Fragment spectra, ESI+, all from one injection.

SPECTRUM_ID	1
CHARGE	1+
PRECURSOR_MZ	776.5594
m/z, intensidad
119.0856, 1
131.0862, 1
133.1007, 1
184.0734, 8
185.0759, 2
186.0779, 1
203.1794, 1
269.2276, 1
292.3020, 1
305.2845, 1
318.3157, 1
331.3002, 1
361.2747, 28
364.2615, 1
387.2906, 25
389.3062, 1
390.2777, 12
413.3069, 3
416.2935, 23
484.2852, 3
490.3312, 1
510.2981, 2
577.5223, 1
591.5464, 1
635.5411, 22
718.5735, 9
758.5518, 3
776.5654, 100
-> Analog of PE O-38:6; mass difference +26.0157, +C2H2. So [M+H]+ of C45H78NO7P. The formula is firmer than the structure. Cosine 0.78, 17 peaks. RT = 410 s.
Assigned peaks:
119.0856: C9H11+
131.0862: C10H11+
133.1007: C10H13+
184.0734: C5H15NO4P+
203.1794: C15H23+
269.2276: C20H29+
305.2845: C21H37O+
318.3157: C22H40N+
331.3002: C23H39O+
361.2747: C23H37O3+
364.2615: C18H39NO4P+
387.2906: C25H39O3+
413.3069: C27H41O3+
510.2981: C27H45NO6P+
776.5654: precursor

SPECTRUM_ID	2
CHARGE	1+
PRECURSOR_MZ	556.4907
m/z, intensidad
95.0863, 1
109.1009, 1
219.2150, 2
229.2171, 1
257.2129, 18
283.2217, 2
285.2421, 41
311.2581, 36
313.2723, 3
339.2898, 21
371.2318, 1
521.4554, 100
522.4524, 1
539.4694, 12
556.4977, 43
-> Likely formula C33H62O5 ([M+NH4]+, ion C33H66NO5+). Estimated probability 1.00. RT = 411 s.
Assigned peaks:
257.2129: C18H27N+•
285.2421: C17H33O3+
311.2581: C19H35O3+
339.2898: C21H39O3+
521.4554: C33H61O4+ (H2O + NH3 lost)
539.4694: C33H63O5+ (NH3 lost)
556.4977: precursor

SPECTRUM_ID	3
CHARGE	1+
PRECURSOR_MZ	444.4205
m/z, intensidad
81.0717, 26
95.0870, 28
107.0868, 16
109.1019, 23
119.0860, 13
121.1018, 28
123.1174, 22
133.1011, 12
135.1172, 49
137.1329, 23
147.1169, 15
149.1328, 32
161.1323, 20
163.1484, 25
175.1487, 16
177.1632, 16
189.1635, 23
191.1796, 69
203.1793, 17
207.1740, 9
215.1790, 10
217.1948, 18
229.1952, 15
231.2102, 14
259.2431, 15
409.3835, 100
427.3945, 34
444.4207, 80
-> The ion is C30H54NO+. Likely class: Prenol lipids. Estimated probability 0.93. RT = 398 s.
Assigned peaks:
109.1019: C8H13+
119.0860: C9H11+
121.1018: C9H13+
123.1174: C9H15+
133.1011: C10H13+
135.1172: C10H15+
137.1329: C10H17+
147.1169: C11H15+
149.1328: C11H17+
161.1323: C12H17+
163.1484: C12H19+
175.1487: C13H19+
177.1632: C13H21+
189.1635: C14H21+
191.1796: C14H23+
203.1793: C15H23+
207.1740: C14H23O+
215.1790: C16H23+
217.1948: C16H25+
229.1952: C17H25+
231.2102: C17H27+
259.2431: C19H31+ (C11H23NO lost)
409.3835: C30H49+ (H2O + NH3 lost)
427.3945: C30H51O+ (NH3 lost)
444.4207: precursor

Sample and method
Source: Mus musculus
Sample metadata: material: macrophages; genotype: wild type; method: QTOF positive mode; treatment: palmitate + oleate
Project: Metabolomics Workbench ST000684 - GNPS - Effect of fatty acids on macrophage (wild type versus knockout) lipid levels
Tags: Metabolomics Workbench, ST000684, MS analysis
Repository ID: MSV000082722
